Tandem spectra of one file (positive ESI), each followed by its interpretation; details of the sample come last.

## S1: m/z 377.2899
323.2583 : 34 C20H35O3+ (3 H2O lost)
195.1376 : 42 C12H19O2+ (C8H22O4 lost)
149.1325 : 31 C11H17+
147.1167 : 32 C11H15+
135.1167 : 41 C10H15+
133.1010 : 39 C10H13+
129.0909 : 33 C7H13O2+
123.1168 : 33 C9H15+
121.1012 : 43 C9H13+
119.0856 : 34 C9H11+
109.1013 : 66 C8H13+
107.0858 : 47 C8H11+
99.0806 : 77 C6H11O+
95.0857 : 60 C7H11+
93.0701 : 51 C7H9+
85.0648 : 75 C5H9O+
81.0699 : 100 C6H9+
69.0698 : 32 C5H9+
Interpretation: Tentative composition C20H41O6+. Estimated probability 0.82. Observed at 4.3 min.

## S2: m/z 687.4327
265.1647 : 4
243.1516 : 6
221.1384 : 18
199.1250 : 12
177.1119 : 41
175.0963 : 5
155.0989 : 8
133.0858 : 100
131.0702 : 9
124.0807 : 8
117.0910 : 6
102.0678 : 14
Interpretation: Unknown. Observed at 4.3 min.

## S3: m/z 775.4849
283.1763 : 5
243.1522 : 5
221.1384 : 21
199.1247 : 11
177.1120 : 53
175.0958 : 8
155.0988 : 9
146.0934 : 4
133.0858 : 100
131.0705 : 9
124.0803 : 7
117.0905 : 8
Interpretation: No annotation. Observed at 4.4 min.

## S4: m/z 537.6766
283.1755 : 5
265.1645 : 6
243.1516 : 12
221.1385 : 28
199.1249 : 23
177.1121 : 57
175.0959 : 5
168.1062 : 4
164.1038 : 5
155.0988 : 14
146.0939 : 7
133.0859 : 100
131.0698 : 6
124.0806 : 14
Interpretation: Not annotated. Observed at 4.4 min.

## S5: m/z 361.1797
343.1684 : 32 C16H27N2O4S+ (H2O lost)
333.1181 : 20
261.1267 : 25 C11H21N2O3S+ (C5H8O2 lost)
258.1124 : 6
231.1162 : 50 C10H19N2O2S+ (C6H10O3 lost)
219.1129 : 10
186.0491 : 70 C12H10S+•
154.0862 : 70 C8H12NO2+
149.0742 : 25 C5H13N2OS+
143.0072 : 12
134.0962 : 7 C9H12N+
132.0477 : 7 C5H10NOS+
127.0502 : 25 C5H7N2O2+
120.0808 : 41 C8H10N+
109.1014 : 7 C8H13+
95.0857 : 8 C7H11+
83.0492 : 100 C5H7O+
81.0700 : 9 C6H9+
Interpretation: C16H29N2O5S+; most likely C16H28N2O5S as [M+H]+. No structure assigned. Estimated probability 0.95. Observed at 4.5 min.
Chance of each structure for C16H28N2O5S [M+H]+: CC(C)=CC(=O)SCCNC(=O)CCNC(=O)C(O)C(C)(C)CO, p=0.10; something else, p=0.90

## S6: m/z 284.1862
249.1485 : 100 C15H21O3+ (H2O + NH3 lost)
231.1379 : 94 C15H19O2+ (2 H2O + NH3 lost)
213.1273 : 31 C15H17O+ (H9NO3 lost)
207.1378 : 18 C13H19O2+ (C2H7NO2 lost)
191.1065 : 60 C12H15O2+ (C3H11NO2 lost)
189.1272 : 52 C13H17O+ (C2H9NO3 lost)
185.1323 : 23 C14H17+ (CH9NO4 lost)
173.0959 : 32 C12H13O+ (C3H13NO3 lost)
171.1166 : 58 C13H15+ (C2H11NO4 lost)
145.1012 : 27 C11H13+ (C4H13NO4 lost)
135.0802 : 31 C9H11O+ (C6H15NO3 lost)
131.0854 : 23 C10H11+ (C5H15NO4 lost)
123.0804 : 19 C8H11O+ (C7H15NO3 lost)
115.0755 : 19 C6H11O2+ (C9H15NO2 lost)
109.0650 : 46 C7H9O+ (C8H17NO3 lost)
99.0442 : 68 C5H7O2+ (C10H19NO2 lost)
97.0650 : 55 C6H9O+ (C9H17NO3 lost)
93.0701 : 40 C7H9+ (C8H17NO4 lost)
Interpretation: The ion is C15H26NO4+. Estimated probability 1.00. Observed at 4.6 min.

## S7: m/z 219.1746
219.1742 : 100 precursor
203.1430 : 11 C14H19O+ (CH4 lost)
201.1271 : 5
191.1425 : 3 C13H19O+ (C2H4 lost)
177.1271 : 4 C12H17O+ (C3H6 lost)
175.0751 : 3
173.1323 : 6 C13H17+ (C2H6O lost)
161.1322 : 3 C12H17+ (C3H6O lost)
161.0961 : 7 C11H13O+ (C4H10 lost)
159.1167 : 8 C12H15+ (C3H8O lost)
145.1010 : 4 C11H13+ (C4H10O lost)
133.1011 : 4 C10H13+ (C5H10O lost)
131.0856 : 3 C10H11+ (C5H12O lost)
121.1011 : 3 C9H13+ (C6H10O lost)
119.0857 : 4 C9H11+ (C6H12O lost)
107.0860 : 3 C8H11+ (C7H12O lost)
105.0703 : 3 C8H9+ (C7H14O lost)
95.0857 : 3 C7H11+ (C8H12O lost)
Interpretation: The ion is C15H23O+. Estimated probability 1.00. Observed at 4.6 min.

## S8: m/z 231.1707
213.1596 : 78 C11H21N2O2+ (H2O lost)
203.1754 : 11 C10H23N2O2+ (CO lost)
186.1486 : 85 C10H20NO2+ (CH3NO lost)
168.1382 : 8 C10H18NO+ (CH5NO2 lost)
158.1539 : 100 C9H20NO+ (C2H3NO2 lost)
151.1118 : 5 C10H15O+ (CH8N2O2 lost)
140.1433 : 7 C9H18N+ (C2H5NO3 lost)
128.1434 : 61 C8H18N+ (C3H5NO3 lost)
123.1169 : 9 C9H15+ (C2H8N2O3 lost)
81.0700 : 11 C6H9+ (C5H14N2O3 lost)
69.0699 : 5 C5H9+ (C6H14N2O3 lost)
67.0542 : 4 C5H7+ (C6H16N2O3 lost)
Interpretation: C11H23N2O3+; most likely C11H22N2O3 as [M+H]+. No structure assigned. Class: Carboxylic acids and derivatives. Estimated probability 0.97. Observed at 4.7 min.

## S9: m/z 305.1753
305.1752 : 97 precursor
287.1641 : 100 C18H23O3+ (H2O lost)
269.1541 : 20 C18H21O2+ (2 H2O lost)
259.1697 : 20 C17H23O2+ (CH2O2 lost)
247.1326 : 32 C15H19O3+ (C3H6O lost)
245.1539 : 21 C16H21O2+ (C2H4O2 lost)
203.1432 : 35 C14H19O+ (C4H6O3 lost)
159.1168 : 20 C12H15+ (C6H10O4 lost)
147.0804 : 64 C10H11O+ (C8H14O3 lost)
121.1013 : 33 C9H13+ (C9H12O4 lost)
119.0857 : 24 C9H11+ (C9H14O4 lost)
109.1014 : 31 C8H13+ (C10H12O4 lost)
109.0650 : 30 C7H9O+ (C11H16O3 lost)
107.0858 : 30 C8H11+ (C10H14O4 lost)
95.0857 : 44 C7H11+
93.0702 : 30 C7H9+
81.0700 : 42 C6H9+
69.0699 : 21 C5H9+
Interpretation: The ion is C18H25O4+. Estimated probability 0.99. Observed at 4.8 min.

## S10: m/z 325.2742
307.1907 : 48
289.1801 : 55
149.1324 : 40 C11H17+ (C9H20O3 lost)
135.1168 : 40 C10H15+ (C10H22O3 lost)
125.0960 : 33 C8H13O+
123.1169 : 57 C9H15+
123.0805 : 45 C8H11O+
121.1013 : 74 C9H13+
119.0857 : 42 C9H11+
109.1014 : 94 C8H13+
109.0650 : 38 C7H9O+
107.0858 : 58 C8H11+
97.0651 : 37 C6H9O+
95.0858 : 88 C7H11+
93.0701 : 63 C7H9+
81.0700 : 100 C6H9+
71.0491 : 35 C4H7O+
69.0699 : 38 C5H9+
Interpretation: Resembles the [M+H]+ spectrum of Chaulmoogric Acid (O=C(O)CCCCCCCCCCCCC1C=CCC1, m/z 281.2475); the precursor differs by +C2H4O. Formula C20H36O3, [M+H]+. Treat the relationship as a lead only. Observed at 4.8 min.

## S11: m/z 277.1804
277.1802 : 70 precursor
219.1381 : 51 C14H19O2+ (C3H6O lost)
201.1269 : 37 C14H17O+ (C3H8O2 lost)
171.1378 : 51 C10H19O2+ (C7H6O lost)
161.0960 : 34 C11H13O+ (C6H12O2 lost)
159.1166 : 48 C12H15+ (C5H10O3 lost)
149.1324 : 100 C11H17+ (C6H8O3 lost)
135.1167 : 38 C10H15+ (C7H10O3 lost)
133.1011 : 47 C10H13+ (C7H12O3 lost)
125.0961 : 50 C8H13O+ (C9H12O2 lost)
121.1012 : 49 C9H13+ (C8H12O3 lost)
119.0856 : 38 C9H11+ (C8H14O3 lost)
109.1013 : 51 C8H13+ (C9H12O3 lost)
107.0858 : 75 C8H11+ (C9H14O3 lost)
99.0443 : 45 C5H7O2+ (C12H18O lost)
95.0857 : 55 C7H11+ (C10H14O3 lost)
93.0701 : 65 C7H9+ (C10H16O3 lost)
81.0699 : 41 C6H9+ (C11H16O3 lost)
Interpretation: The ion is C17H25O3+. Estimated probability 0.99. Observed at 5.0 min.

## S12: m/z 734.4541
177.1121 : 7 C8H17O4+
161.0809 : 5 C7H13O4+
133.0859 : 20 C6H13O3+
117.0548 : 16 C5H9O3+
99.0808 : 5 C6H11O+
99.0443 : 100 C5H7O2+
89.0599 : 35 C4H9O2+
87.0443 : 8 C4H7O2+
73.0284 : 6 C3H5O2+
55.0180 : 5 C3H3O+
Interpretation: C33H68NO16+; most likely C33H64O16 as [M+NH4]+. No structure assigned. Estimated probability 0.94. Observed at 5.1 min.

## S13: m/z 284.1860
267.1591 : 100 C15H23O4+ (NH3 lost)
249.1486 : 77 C15H21O3+ (H2O + NH3 lost)
231.1382 : 28 C15H19O2+ (2 H2O + NH3 lost)
221.1534 : 21 C14H21O2+ (CH5NO2 lost)
207.1380 : 36 C13H19O2+ (C2H7NO2 lost)
191.1063 : 13 C12H15O2+ (C3H11NO2 lost)
189.1271 : 45 C13H17O+ (C2H9NO3 lost)
139.1115 : 12 C9H15O+ (C6H11NO3 lost)
127.1118 : 19 C8H15O+ (C7H11NO3 lost)
121.1013 : 18 C9H13+ (C6H13NO4 lost)
113.0599 : 12 C6H9O2+ (C9H17NO2 lost)
109.1014 : 95 C8H13+ (C7H13NO4 lost)
109.0649 : 18 C7H9O+ (C8H17NO3 lost)
107.0858 : 15 C8H11+ (C7H15NO4 lost)
99.0445 : 22 C5H7O2+ (C10H19NO2 lost)
93.0701 : 13 C7H9+ (C8H17NO4 lost)
81.0700 : 16 C6H9+
74.0964 : 13
Interpretation: The ion is C15H26NO4+. Estimated probability 1.00. Observed at 5.1 min.

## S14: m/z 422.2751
225.1850 : 48 C14H25O2+ (C6H15NO6 lost)
207.1743 : 100 C14H23O+
189.1636 : 91 C14H21+
165.1638 : 15 C12H21+
147.1168 : 12 C11H15+
133.1012 : 22 C10H13+
123.1169 : 21 C9H15+
119.0857 : 13 C9H11+
111.1171 : 15 C8H15+
109.1014 : 25 C8H13+
107.0858 : 11 C8H11+
97.1015 : 29 C7H13+
95.0858 : 20 C7H11+
85.0285 : 12 C4H5O2+
83.0856 : 18 C6H11+
81.0700 : 15 C6H9+
74.0965 : 12
69.0699 : 20 C5H9+
Interpretation: The ion is C20H40NO8+. Estimated probability 0.98. Observed at 5.2 min.

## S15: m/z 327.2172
309.2065 : 66 C18H29O4+ (H2O lost)
291.1950 : 100 C18H27O3+ (2 H2O lost)
273.1851 : 66 C18H25O2+ (3 H2O lost)
133.1011 : 37 C10H13+ (C8H18O5 lost)
125.0961 : 36 C8H13O+
123.0805 : 58 C8H11O+
121.1012 : 49 C9H13+
111.0443 : 49 C6H7O2+
109.1015 : 43 C8H13+
109.0649 : 45 C7H9O+
107.0857 : 60 C8H11+
99.0442 : 43 C5H7O2+
98.9844 : 39
97.0650 : 51 C6H9O+
95.0857 : 62 C7H11+
93.0702 : 46 C7H9+
81.0700 : 53 C6H9+
74.0964 : 38
Interpretation: The ion is C18H31O5+. Estimated probability 1.00. Observed at 5.2 min.

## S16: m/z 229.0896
229.0893 : 100 precursor
214.0656 : 23 C10H14O3S+•
212.0864 : 22 C11H16O2S+•
199.0420 : 11 C9H11O3S+ (C2H6 lost)
197.0628 : 14 C10H13O2S+ (CH4O lost)
196.0551 : 2
166.0987 : 29 C10H14O2+•
151.0753 : 9 C9H11O2+ (C2H6OS lost)
Interpretation: C11H17O3S+; most likely C11H16O3S as [M+H]+. No structure assigned. Class: Benzene and substituted derivatives. Estimated probability 0.96. Observed at 5.3 min.

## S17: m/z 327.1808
327.1815 : 43 precursor
309.1702 : 54 C17H25O5+ (H2O lost)
291.1954 : 9
291.1596 : 37 C17H23O4+ (2 H2O lost)
263.1643 : 100 C16H23O3+ (CH2O2 + H2O lost)
207.1015 : 10 C12H15O3+ (C5H12O3 lost)
125.0961 : 9 C8H13O+
123.1168 : 8 C9H15+
123.0805 : 12 C8H11O+
121.1013 : 11 C9H13+
111.0808 : 9 C7H11O+
109.1014 : 12 C8H13+
107.0858 : 10 C8H11+
98.9843 : 8
97.0651 : 34 C6H9O+
95.0858 : 13 C7H11+
93.0702 : 8 C7H9+
81.0691 : 13 C6H9+
Interpretation: The ion is C17H27O6+. Estimated probability 0.99. Observed at 5.4 min.

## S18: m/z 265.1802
265.1798 : 100 precursor
247.1693 : 62 C16H23O2+ (H2O lost)
219.1743 : 19 C15H23O+ (CH2O2 lost)
219.1391 : 8 C14H19O2+ (C2H6O lost)
205.1586 : 53 C14H21O+ (C2H4O2 lost)
205.1231 : 7 C13H17O2+ (C3H8O lost)
201.1635 : 13 C15H21+ (CH2O2 + H2O lost)
191.1066 : 9 C12H15O2+ (C4H10O lost)
182.9023 : 23
159.1167 : 13 C12H15+ (C4H10O3 lost)
145.1012 : 14 C11H13+ (C5H12O3 lost)
123.0805 : 10 C8H11O+ (C8H14O2 lost)
121.1013 : 9 C9H13+ (C7H12O3 lost)
119.0857 : 8 C9H11+ (C7H14O3 lost)
107.0859 : 9 C8H11+ (C8H14O3 lost)
95.0858 : 10 C7H11+ (C9H14O3 lost)
93.0701 : 7 C7H9+ (C9H16O3 lost)
81.0700 : 8 C6H9+ (C10H16O3 lost)
Interpretation: The ion is C16H25O3+. Estimated probability 1.00. Observed at 5.5 min.

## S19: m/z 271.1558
271.1548 : 62 precursor
254.1288 : 30 C15H16N3O+ (NH3 lost)
228.1497 : 100 C14H18N3+ (HNCO lost)
Interpretation: The ion is C15H19N4O+. May be an in-source fragment. Estimated probability 1.00. Observed at 5.5 min.

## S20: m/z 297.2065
297.2063 : 66 precursor
279.2321 : 44
261.1851 : 48 C17H25O2+ (2 H2O lost)
175.1481 : 30 C13H19+ (C4H10O4 lost)
161.1323 : 56 C12H17+ (C5H12O4 lost)
149.1324 : 35 C11H17+ (C6H12O4 lost)
147.1168 : 30 C11H15+ (C6H14O4 lost)
135.1167 : 58 C10H15+ (C7H14O4 lost)
133.1010 : 28 C10H13+ (C7H16O4 lost)
123.1168 : 73 C9H15+ (C8H14O4 lost)
121.1013 : 53 C9H13+ (C8H16O4 lost)
119.0856 : 29 C9H11+ (C8H18O4 lost)
109.1013 : 66 C8H13+ (C9H16O4 lost)
107.0858 : 38 C8H11+ (C9H18O4 lost)
97.0651 : 26 C6H9O+
95.0857 : 69 C7H11+
93.0701 : 36 C7H9+
81.0699 : 100 C6H9+
Interpretation: The ion is C17H29O4+. Estimated probability 0.94. Observed at 5.6 min.

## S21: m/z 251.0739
251.0736 : 100 precursor
236.0502 : 31 C12H12O3S+•
234.0710 : 55 C13H14O2S+•
221.0267 : 23 C11H9O3S+ (C2H6 lost)
219.0475 : 61 C12H11O2S+ (CH4O lost)
188.0830 : 7 C12H12O2+•
187.0209 : 6 C11H7OS+ (C2H8O2 lost)
173.0595 : 4 C11H9O2+ (C2H6OS lost)
59.0493 : 3 C3H7O+ (C10H8O2S lost)
Interpretation: C13H15O3S+; most likely C13H14O3S as [M+H]+. No structure assigned. Estimated probability 0.96. Observed at 5.7 min.
Chance of each structure for C13H14O3S [M+H]+: Dichocetide B, COc1cc([S+](C)[O-])c(OC)c2ccccc12, p=0.41; something else, p=0.59

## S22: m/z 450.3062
253.2162 : 31 C16H29O2+ (C6H15NO6 lost)
235.2057 : 100 C16H27O+
217.1952 : 70 C16H25+
165.1272 : 14 C11H17O+
161.1324 : 16 C12H17+
147.1168 : 17 C11H15+
133.1010 : 17 C10H13+
130.1589 : 14
121.1012 : 14 C9H13+
111.1170 : 26 C8H15+
109.1013 : 15 C8H13+
97.1014 : 38 C7H13+
95.0857 : 21 C7H11+
85.0285 : 18 C4H5O2+
83.0856 : 29 C6H11+
81.0700 : 20 C6H9+
74.0964 : 16
69.0699 : 29 C5H9+
Interpretation: C22H44NO8+; most likely C22H40O8 as [M+NH4]+. No structure assigned. Estimated probability 0.94. Observed at 5.7 min.

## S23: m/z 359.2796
323.2592 : 55 C20H35O3+ (2 H2O lost)
305.2484 : 38 C20H33O2+ (3 H2O lost)
147.1171 : 43 C11H15+
133.1012 : 48 C10H13+
125.0961 : 40 C8H13O+
123.1168 : 63 C9H15+
121.1012 : 67 C9H13+
119.0856 : 42 C9H11+
111.0806 : 52 C7H11O+
109.1014 : 82 C8H13+
107.0858 : 67 C8H11+
97.0651 : 38 C6H9O+
95.0857 : 80 C7H11+
93.0701 : 57 C7H9+
85.0649 : 49 C5H9O+
81.0700 : 100 C6H9+
74.0964 : 44
71.0491 : 38 C4H7O+
Interpretation: C20H39O5+; most likely C20H38O5 as [M+H]+. No structure assigned. Class: Prenol lipids. Estimated probability 0.91. Observed at 5.7 min.

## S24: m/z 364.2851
364.2852 : 53 precursor
347.1856 : 6
346.2743 : 100 C22H36NO2+ (H2O lost)
303.2320 : 73 C20H31O2+ (C2H7NO lost)
285.2215 : 5 C20H29O+ (C2H9NO2 lost)
275.2370 : 22 C19H31O+ (C3H7NO2 lost)
191.1428 : 10 C13H19O+ (C9H19NO2 lost)
123.0804 : 5 C8H11O+
121.1012 : 4 C9H13+
119.0856 : 4 C9H11+
111.0445 : 5 C6H7O2+
109.0650 : 5 C7H9O+
107.0856 : 8 C8H11+
99.0442 : 9 C5H7O2+
97.0650 : 4 C6H9O+
95.0857 : 4 C7H11+
74.0964 : 52 C4H12N+
62.0602 : 24 C2H8NO+
Interpretation: C22H38NO3+; most likely C22H37NO3 as [M+H]+. No structure assigned. Estimated probability 0.94. Observed at 5.9 min.

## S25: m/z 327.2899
327.2910 : 47 precursor
309.2791 : 59 C20H37O2+ (H2O lost)
291.2680 : 60 C20H35O+ (2 H2O lost)
291.1962 : 34
279.2686 : 27
163.1479 : 27 C12H19+ (C8H20O3 lost)
149.1324 : 48 C11H17+ (C9H22O3 lost)
139.1115 : 31 C9H15O+ (C11H24O2 lost)
137.1323 : 27 C10H17+ (C10H22O3 lost)
135.1167 : 41 C10H15+ (C10H24O3 lost)
123.1169 : 59 C9H15+
121.1013 : 47 C9H13+
109.1014 : 94 C8H13+
107.0858 : 36 C8H11+
95.0858 : 100 C7H11+
93.0701 : 27 C7H9+
81.0700 : 90 C6H9+
69.0699 : 45
Interpretation: Level 3: related to FA 20:2, with +H2O (+18.0106 Da). Ion formula C20H39O3+. The scaffold is a hypothesis. Observed at 6.0 min.

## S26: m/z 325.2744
307.2636 : 32 C20H35O2+ (H2O lost)
169.1223 : 24
153.1274 : 28 C10H17O+ (C10H20O2 lost)
151.1118 : 25
149.1325 : 32 C11H17+ (C9H20O3 lost)
139.1116 : 48 C9H15O+ (C11H22O2 lost)
135.1167 : 54 C10H15+ (C10H22O3 lost)
123.1169 : 43 C9H15+
121.1013 : 49 C9H13+
119.0857 : 25 C9H11+
111.1170 : 38 C8H15+
109.1014 : 59 C8H13+
107.0858 : 44 C8H11+
97.0651 : 35 C6H9O+
95.0858 : 72 C7H11+
93.0701 : 31 C7H9+
81.0700 : 100 C6H9+
69.0699 : 90 C5H9+
Interpretation: Level 3: related to FA 18:2;O, with +C2H4 (+28.0313 Da). That gives C20H36O3 ([M+H]+). The scaffold is a hypothesis. Observed at 6.0 min.

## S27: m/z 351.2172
351.2146 : 37 precursor
333.2056 : 11 C20H29O4+ (H2O lost)
291.1954 : 69 C18H27O3+ (C2H4O2 lost)
151.1117 : 100 C10H15O+
139.0754 : 7 C8H11O2+
137.0958 : 8 C9H13O+
125.0959 : 7 C8H13O+
125.0597 : 75 C7H9O2+
123.1169 : 16 C9H15+
123.0804 : 19 C8H11O+
121.1011 : 8 C9H13+
109.1013 : 12 C8H13+
109.0650 : 12 C7H9O+
107.0858 : 7 C8H11+
97.0651 : 8 C6H9O+
95.0857 : 9 C7H11+
93.0702 : 6 C7H9+
81.0699 : 10 C6H9+
Interpretation: The ion is C20H31O5+. Estimated probability 1.00. Observed at 6.0 min.

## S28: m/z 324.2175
324.2183 : 19 precursor
289.1799 : 77 C18H25O3+ (H2O + NH3 lost)
271.1689 : 18 C18H23O2+ (2 H2O + NH3 lost)
249.1486 : 51 C15H21O3+ (C3H9NO lost)
231.1381 : 72 C15H19O2+ (C3H11NO2 lost)
229.1585 : 10 C16H21O+ (C2H9NO3 lost)
213.1273 : 42 C15H17O+ (C3H13NO3 lost)
203.1430 : 16 C14H19O+ (C4H11NO3 lost)
185.1326 : 11
173.0962 : 13 C12H13O+ (C6H17NO3 lost)
167.1064 : 14 C10H15O2+ (C8H15NO2 lost)
167.0702 : 11 C9H11O3+ (C9H19NO lost)
139.0752 : 18 C8H11O2+ (C10H19NO2 lost)
123.1169 : 72 C9H15+
97.0651 : 16 C6H9O+
95.0856 : 13 C7H11+
81.0700 : 19 C6H9+
74.0965 : 100
Interpretation: The ion is C18H30NO4+. Estimated probability 0.99. Observed at 6.1 min.

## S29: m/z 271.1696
271.1693 : 100 precursor
253.1592 : 5 C18H21O+ (H2O lost)
235.1684 : 4
229.1590 : 11 C16H21O+ (C2H2O lost)
213.1279 : 4 C15H17O+ (C3H6O lost)
211.1693 : 5
201.0907 : 71 C13H13O2+ (C5H10 lost)
187.1116 : 4 C13H15O+ (C5H8O lost)
183.0806 : 6 C13H11O+ (C5H12O lost)
175.1117 : 4 C12H15O+ (C6H8O lost)
157.0638 : 4
121.0648 : 4 C8H9O+ (C10H14O lost)
109.0652 : 4 C7H9O+ (C11H14O lost)
99.0807 : 5 C6H11O+ (C12H12O lost)
97.0651 : 4 C6H9O+ (C12H14O lost)
95.0858 : 5 C7H11+ (C11H12O2 lost)
69.0699 : 7 C5H9+
57.0701 : 5 C4H9+
Interpretation: The ion is C18H23O2+. Estimated probability 0.99. Observed at 6.2 min.

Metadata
Species named by the depositors: Cyanobacteria
Mass spectrometer: Q Exactive
Study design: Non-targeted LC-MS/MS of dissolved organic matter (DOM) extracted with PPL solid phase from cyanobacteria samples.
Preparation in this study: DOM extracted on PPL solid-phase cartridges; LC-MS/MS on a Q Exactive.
Extract: PPL solid phase extraction
Material: dissolved organic matter PPL extract
Project: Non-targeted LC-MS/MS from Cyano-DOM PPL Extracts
